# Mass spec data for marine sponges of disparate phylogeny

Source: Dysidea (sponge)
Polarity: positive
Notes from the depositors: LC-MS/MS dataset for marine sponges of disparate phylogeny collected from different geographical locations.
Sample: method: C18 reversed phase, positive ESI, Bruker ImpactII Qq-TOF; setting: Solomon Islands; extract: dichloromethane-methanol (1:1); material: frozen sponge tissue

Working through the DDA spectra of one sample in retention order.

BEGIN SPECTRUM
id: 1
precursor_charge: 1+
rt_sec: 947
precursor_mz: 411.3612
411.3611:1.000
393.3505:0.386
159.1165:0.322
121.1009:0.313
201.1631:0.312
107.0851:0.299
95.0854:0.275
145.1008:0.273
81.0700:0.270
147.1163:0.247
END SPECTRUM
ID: Ion formula C29H47O+; adduct and structure open. Class: Steroids and steroid derivatives. Confidence 1.00.
Peak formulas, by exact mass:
81.0700 = C6H9+
95.0854 = C7H11+
107.0851 = C8H11+
145.1008 = C11H13+
147.1163 = C11H15+
159.1165 = C12H15+
201.1631 = C15H21+
393.3505 = C29H45+
411.3611 = C29H47O+ precursor

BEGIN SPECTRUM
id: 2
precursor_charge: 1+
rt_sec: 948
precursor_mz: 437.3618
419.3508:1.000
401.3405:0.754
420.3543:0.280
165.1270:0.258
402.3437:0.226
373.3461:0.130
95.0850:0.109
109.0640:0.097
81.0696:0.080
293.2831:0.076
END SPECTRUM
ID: Likely formula C27H48O4 ([M+H]+, ion C27H49O4+). Confidence 0.91.
Peak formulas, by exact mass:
81.0696 = C6H9+
95.0850 = C7H11+
109.0640 = C7H9O+
165.1270 = C11H17O+
293.2831 = C20H37O+
373.3461 = C26H45O+
401.3405 = C27H45O2+
419.3508 = C27H47O3+

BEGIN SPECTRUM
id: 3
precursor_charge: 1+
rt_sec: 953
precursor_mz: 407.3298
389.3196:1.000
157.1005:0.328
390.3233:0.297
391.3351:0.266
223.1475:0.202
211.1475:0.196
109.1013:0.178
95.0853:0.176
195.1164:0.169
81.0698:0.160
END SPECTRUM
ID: Tentative composition C29H43O+. Confidence 0.78.
Peak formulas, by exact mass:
81.0698 = C6H9+
95.0853 = C7H11+
109.1013 = C8H13+
157.1005 = C12H13+
195.1164 = C15H15+
211.1475 = C16H19+
223.1475 = C17H19+
389.3196 = C29H41+

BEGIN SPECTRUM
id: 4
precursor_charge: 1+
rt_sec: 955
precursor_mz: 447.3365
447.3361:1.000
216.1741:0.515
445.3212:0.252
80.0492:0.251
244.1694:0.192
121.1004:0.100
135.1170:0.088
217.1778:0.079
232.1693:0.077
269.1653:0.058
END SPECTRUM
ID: Likely formula C30H42N2O ([M+H]+, ion C30H43N2O+). Confidence 0.80.
Peak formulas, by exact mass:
80.0492 = C5H6N+
216.1741 = C15H22N+
232.1693 = C15H22NO+
244.1694 = C16H22NO+
269.1653 = C17H21N2O+
447.3361 = C30H43N2O+ precursor

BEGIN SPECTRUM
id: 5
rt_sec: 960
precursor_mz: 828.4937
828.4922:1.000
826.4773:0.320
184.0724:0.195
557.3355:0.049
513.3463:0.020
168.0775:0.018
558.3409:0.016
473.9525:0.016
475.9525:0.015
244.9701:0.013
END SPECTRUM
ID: Not annotated.

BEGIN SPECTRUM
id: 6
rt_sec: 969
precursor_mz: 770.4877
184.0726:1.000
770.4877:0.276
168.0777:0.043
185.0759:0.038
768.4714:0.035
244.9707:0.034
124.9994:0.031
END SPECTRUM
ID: Unknown.

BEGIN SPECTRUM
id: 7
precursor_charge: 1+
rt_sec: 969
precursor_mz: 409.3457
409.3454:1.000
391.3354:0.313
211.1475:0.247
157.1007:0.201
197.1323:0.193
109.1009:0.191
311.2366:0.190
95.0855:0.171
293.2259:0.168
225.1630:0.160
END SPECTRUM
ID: Tentative composition C29H45O+. Confidence 0.81.
Peak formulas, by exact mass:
95.0855 = C7H11+
109.1009 = C8H13+
157.1007 = C12H13+
197.1323 = C15H17+
211.1475 = C16H19+
225.1630 = C17H21+
293.2259 = C22H29+
311.2366 = C22H31O+
391.3354 = C29H43+
409.3454 = C29H45O+ precursor

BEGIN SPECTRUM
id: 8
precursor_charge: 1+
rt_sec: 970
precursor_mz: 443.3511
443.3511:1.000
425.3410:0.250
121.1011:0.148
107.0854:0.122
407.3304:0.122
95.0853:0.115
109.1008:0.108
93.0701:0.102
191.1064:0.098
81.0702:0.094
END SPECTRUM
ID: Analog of Ergosterol peroxide (CC(C)C(C)C=CC(C)C1CCC2C1(C)CCC1C23C=CC2(CC(O)CCC12C)OO3); mass difference +14.0157, +CH2. Ion C29H47O3+, neutral C29H46O3. Suggests one more CH2 (methylated form or homolog). Treat the relationship as a lead only.
Peak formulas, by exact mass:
81.0702 = C6H9+
93.0701 = C7H9+
95.0853 = C7H11+
107.0854 = C8H11+
109.1008 = C8H13+
191.1064 = C12H15O2+
407.3304 = C29H43O+
425.3410 = C29H45O2+
443.3511 = C29H47O3+ precursor

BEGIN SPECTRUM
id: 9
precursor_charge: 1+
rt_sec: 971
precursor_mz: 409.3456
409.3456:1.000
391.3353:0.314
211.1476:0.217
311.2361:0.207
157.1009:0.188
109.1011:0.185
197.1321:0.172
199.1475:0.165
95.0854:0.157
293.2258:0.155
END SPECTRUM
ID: Tentative composition C29H45O+. Class: Steroids and steroid derivatives. Confidence 0.81.
Peak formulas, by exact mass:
95.0854 = C7H11+
109.1011 = C8H13+
157.1009 = C12H13+
197.1321 = C15H17+
199.1475 = C15H19+
211.1476 = C16H19+
293.2258 = C22H29+
311.2361 = C22H31O+
391.3353 = C29H43+
409.3456 = C29H45O+ precursor

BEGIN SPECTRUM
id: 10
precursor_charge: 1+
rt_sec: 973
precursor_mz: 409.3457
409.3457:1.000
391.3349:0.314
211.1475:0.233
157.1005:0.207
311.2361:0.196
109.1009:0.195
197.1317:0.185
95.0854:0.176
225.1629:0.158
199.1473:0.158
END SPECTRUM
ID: Tentative composition C29H45O+. Class: Steroids and steroid derivatives. Confidence 0.81.
Peak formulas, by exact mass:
95.0854 = C7H11+
109.1009 = C8H13+
157.1005 = C12H13+
197.1317 = C15H17+
199.1473 = C15H19+
211.1475 = C16H19+
225.1629 = C17H21+
311.2361 = C22H31O+
391.3349 = C29H43+
409.3457 = C29H45O+ precursor

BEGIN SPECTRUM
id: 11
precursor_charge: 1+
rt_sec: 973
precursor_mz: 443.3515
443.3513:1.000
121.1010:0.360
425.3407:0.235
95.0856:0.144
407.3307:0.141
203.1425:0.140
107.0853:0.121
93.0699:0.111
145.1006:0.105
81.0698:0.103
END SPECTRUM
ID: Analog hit: Ergosterol peroxide | CC(C)C(C)C=CC(C)C1CCC2C1(C)CCC1C23C=CC2(CC(O)CCC12C)OO3 | [M+H]+ | delta +14.0157 | +CH2. So [M+H]+ of C29H46O3. The link is tentative.
Peak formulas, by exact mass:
81.0698 = C6H9+
93.0699 = C7H9+
95.0856 = C7H11+
107.0853 = C8H11+
145.1006 = C11H13+
203.1425 = C14H19O+
407.3307 = C29H43O+
425.3407 = C29H45O2+
443.3513 = C29H47O3+ precursor

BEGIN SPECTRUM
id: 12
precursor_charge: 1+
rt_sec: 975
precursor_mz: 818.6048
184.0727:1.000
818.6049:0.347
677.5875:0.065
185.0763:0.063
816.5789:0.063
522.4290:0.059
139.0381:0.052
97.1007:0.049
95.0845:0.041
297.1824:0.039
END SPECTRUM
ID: Ion formula C48H85NO7P+; adduct and structure open. Class: Glycerophospholipids. Confidence 0.96.
Peak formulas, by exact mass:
95.0845 = C7H11+
97.1007 = C7H13+
139.0381 = C7H7O3+
184.0727 = C5H15NO4P+
677.5875 = C46H77O3+
818.6049 = C48H85NO7P+ precursor
